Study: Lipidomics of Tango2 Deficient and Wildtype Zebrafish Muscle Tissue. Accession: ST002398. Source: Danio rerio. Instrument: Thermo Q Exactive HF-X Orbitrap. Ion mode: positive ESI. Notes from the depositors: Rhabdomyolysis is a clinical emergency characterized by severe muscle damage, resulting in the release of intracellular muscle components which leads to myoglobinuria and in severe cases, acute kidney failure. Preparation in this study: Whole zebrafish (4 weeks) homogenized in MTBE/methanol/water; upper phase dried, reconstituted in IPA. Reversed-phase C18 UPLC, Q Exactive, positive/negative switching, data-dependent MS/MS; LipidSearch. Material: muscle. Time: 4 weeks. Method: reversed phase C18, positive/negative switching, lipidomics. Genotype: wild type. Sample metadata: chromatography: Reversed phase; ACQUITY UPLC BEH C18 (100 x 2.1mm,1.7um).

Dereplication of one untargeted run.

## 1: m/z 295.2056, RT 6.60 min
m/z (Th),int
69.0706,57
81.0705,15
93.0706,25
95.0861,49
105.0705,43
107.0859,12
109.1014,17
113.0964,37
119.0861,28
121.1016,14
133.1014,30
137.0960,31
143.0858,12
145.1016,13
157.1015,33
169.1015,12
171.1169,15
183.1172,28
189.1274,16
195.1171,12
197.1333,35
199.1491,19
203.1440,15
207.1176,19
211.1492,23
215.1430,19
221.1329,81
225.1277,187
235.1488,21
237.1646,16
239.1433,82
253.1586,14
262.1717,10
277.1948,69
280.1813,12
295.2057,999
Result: Best formula C21H26O as [M+H]+; not identified further.
Annotated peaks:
  69.0706 C5H9+
  81.0705 C6H9+
  93.0706 C7H9+
  95.0861 C7H11+
  105.0705 C8H9+
  107.0859 C8H11+
  109.1014 C8H13+
  113.0964 C7H13O+
  119.0861 C9H11+
  121.1016 C9H13+
  133.1014 C10H13+
  137.0960 C9H13O+
  143.0858 C11H11+
  145.1016 C11H13+
  157.1015 C12H13+
  169.1015 C13H13+
  171.1169 C13H15+
  183.1172 C14H15+
  189.1274 C13H17O+
  195.1171 C15H15+
  197.1333 C15H17+ loss of C6H10O
  199.1491 C15H19+ loss of C6H8O
  203.1440 C14H19O+ loss of C7H8
  207.1176 C16H15+ loss of C5H12O
  211.1492 C16H19+ loss of C5H8O
  221.1329 C17H17+ loss of C4H10O
  225.1277 C16H17O+ loss of C5H10
  235.1488 C18H19+ loss of C3H8O
  237.1646 C18H21+ loss of C3H6O
  239.1433 C17H19O+ loss of C4H8
  295.2057 precursor

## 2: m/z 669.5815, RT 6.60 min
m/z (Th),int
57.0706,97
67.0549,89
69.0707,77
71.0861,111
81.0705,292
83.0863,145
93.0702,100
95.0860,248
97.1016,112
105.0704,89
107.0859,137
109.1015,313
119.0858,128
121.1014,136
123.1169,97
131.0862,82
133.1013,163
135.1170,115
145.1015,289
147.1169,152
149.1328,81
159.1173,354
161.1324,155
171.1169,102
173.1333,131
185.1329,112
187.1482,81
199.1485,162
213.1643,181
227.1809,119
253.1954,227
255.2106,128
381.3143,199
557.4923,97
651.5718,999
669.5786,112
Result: Tentative composition C44H77O4+.
Annotated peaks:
  57.0706 C4H9+
  67.0549 C5H7+
  69.0707 C5H9+
  71.0861 C5H11+
  81.0705 C6H9+
  83.0863 C6H11+
  93.0702 C7H9+
  95.0860 C7H11+
  97.1016 C7H13+
  105.0704 C8H9+
  107.0859 C8H11+
  109.1015 C8H13+
  119.0858 C9H11+
  121.1014 C9H13+
  123.1169 C9H15+
  131.0862 C10H11+
  133.1013 C10H13+
  135.1170 C10H15+
  145.1015 C11H13+
  147.1169 C11H15+
  149.1328 C11H17+
  159.1173 C12H15+
  161.1324 C12H17+
  171.1169 C13H15+
  173.1333 C13H17+
  185.1329 C14H17+
  187.1482 C14H19+
  199.1485 C15H19+
  213.1643 C16H21+
  227.1809 C17H23+
  253.1954 C19H25+
  651.5718 C44H75O3+ loss of H2O
  669.5786 precursor

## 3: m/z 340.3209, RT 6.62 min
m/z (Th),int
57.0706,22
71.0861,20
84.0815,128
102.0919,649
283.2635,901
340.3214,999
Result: Ion formula C21H42NO2+; adduct and structure open.
Annotated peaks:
  84.0815 C5H10N+
  102.0919 C5H12NO+
  283.2635 C18H35O2+ loss of C3H7N
  340.3214 precursor
Structure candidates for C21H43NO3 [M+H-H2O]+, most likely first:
  19% N-(2-hydroxyethyl)-N-(2-hydroxypropyl)hexadecanamide, CCCCCCCCCCCCCCCC(=O)N(CCO)CC(C)O
  81% other

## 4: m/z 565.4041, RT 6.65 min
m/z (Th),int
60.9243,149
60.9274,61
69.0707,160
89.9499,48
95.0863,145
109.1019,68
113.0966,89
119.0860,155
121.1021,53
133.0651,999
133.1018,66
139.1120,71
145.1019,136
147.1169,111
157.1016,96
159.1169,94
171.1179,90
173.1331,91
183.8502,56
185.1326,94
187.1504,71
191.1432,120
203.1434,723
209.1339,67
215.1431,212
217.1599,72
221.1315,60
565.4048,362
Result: Level 3: C40H52O2 | [M+H]+ | Canthaxanthin (Euglenanone) or isomer | CC(C=CC=C(C)C=CC1=C(C)C(=O)CCC1(C)C)=CC=CC=C(C)C=CC=C(C)C=CC1=C(C)C(=O)CCC1(C)C.
Annotated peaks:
  69.0707 C5H9+
  95.0863 C7H11+
  113.0966 C7H13O+
  119.0860 C9H11+
  133.0651 C9H9O+
  139.1120 C9H15O+
  145.1019 C11H13+
  157.1016 C12H13+
  159.1169 C12H15+
  171.1179 C13H15+
  185.1326 C14H17+
  191.1432 C13H19O+
  203.1434 C14H19O+
  209.1339 C16H17+
  215.1431 C15H19O+
  217.1599 C15H21O+
  565.4048 precursor

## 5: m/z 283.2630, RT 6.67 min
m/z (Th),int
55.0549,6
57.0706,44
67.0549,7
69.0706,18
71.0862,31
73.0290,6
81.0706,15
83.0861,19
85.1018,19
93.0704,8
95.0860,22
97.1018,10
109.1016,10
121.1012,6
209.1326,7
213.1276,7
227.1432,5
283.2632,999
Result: Ion formula C18H35O2+; adduct and structure open.
Annotated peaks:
  55.0549 C4H7+
  57.0706 C4H9+
  67.0549 C5H7+
  69.0706 C5H9+
  71.0862 C5H11+
  73.0290 C3H5O2+
  81.0706 C6H9+
  83.0861 C6H11+
  85.1018 C6H13+
  93.0704 C7H9+
  95.0860 C7H11+
  97.1018 C7H13+
  109.1016 C8H13+
  121.1012 C9H13+
  283.2632 precursor

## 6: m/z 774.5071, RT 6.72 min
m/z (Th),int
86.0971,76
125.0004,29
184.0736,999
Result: Ion C44H73NO8P+, likely [M+H]+ of C44H72NO8P; structure open. Class: Glycerophospholipids.
Annotated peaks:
  86.0971 C5H12N+
  184.0736 C5H15NO4P+

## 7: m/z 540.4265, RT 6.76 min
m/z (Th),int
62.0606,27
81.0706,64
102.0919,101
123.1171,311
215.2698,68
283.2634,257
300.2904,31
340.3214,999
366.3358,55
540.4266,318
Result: Ion formula C31H58NO6+; adduct and structure open.
Annotated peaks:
  81.0706 C6H9+
  102.0919 C5H12NO+
  123.1171 C9H15+
  283.2634 C18H35O2+
  340.3214 C21H42NO2+
  540.4266 precursor

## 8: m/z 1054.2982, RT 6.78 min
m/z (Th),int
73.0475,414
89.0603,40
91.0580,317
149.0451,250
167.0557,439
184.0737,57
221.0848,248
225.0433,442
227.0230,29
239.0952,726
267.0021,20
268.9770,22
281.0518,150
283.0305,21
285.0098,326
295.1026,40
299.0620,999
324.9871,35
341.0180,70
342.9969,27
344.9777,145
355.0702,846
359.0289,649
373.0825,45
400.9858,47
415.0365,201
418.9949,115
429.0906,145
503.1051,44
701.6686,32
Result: No annotation.

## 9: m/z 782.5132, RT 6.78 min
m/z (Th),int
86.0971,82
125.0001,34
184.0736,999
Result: Not annotated.

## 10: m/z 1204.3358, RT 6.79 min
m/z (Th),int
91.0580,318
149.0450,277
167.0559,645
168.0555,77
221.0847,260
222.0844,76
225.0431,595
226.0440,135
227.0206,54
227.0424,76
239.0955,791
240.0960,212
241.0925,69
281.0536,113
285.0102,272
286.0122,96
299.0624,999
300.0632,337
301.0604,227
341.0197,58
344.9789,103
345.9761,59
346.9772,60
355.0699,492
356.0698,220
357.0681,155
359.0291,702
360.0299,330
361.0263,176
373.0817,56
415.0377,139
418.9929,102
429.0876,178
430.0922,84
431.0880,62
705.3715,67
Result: Not annotated.

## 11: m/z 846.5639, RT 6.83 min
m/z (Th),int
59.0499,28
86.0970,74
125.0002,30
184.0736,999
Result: Ion formula C46H82NNaO9P+; adduct and structure open. Class: Glycerophospholipids. This ion alone may not settle the call.
Annotated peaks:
  86.0970 C5H12N+

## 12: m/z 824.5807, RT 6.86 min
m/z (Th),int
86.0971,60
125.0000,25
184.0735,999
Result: Lipid PC 38:5;O (C46H82NO9P, [M+H]+); chains and positions are not fixed.
Annotated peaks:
  86.0971 C5H12N+
  184.0735 C5H15NO4P+
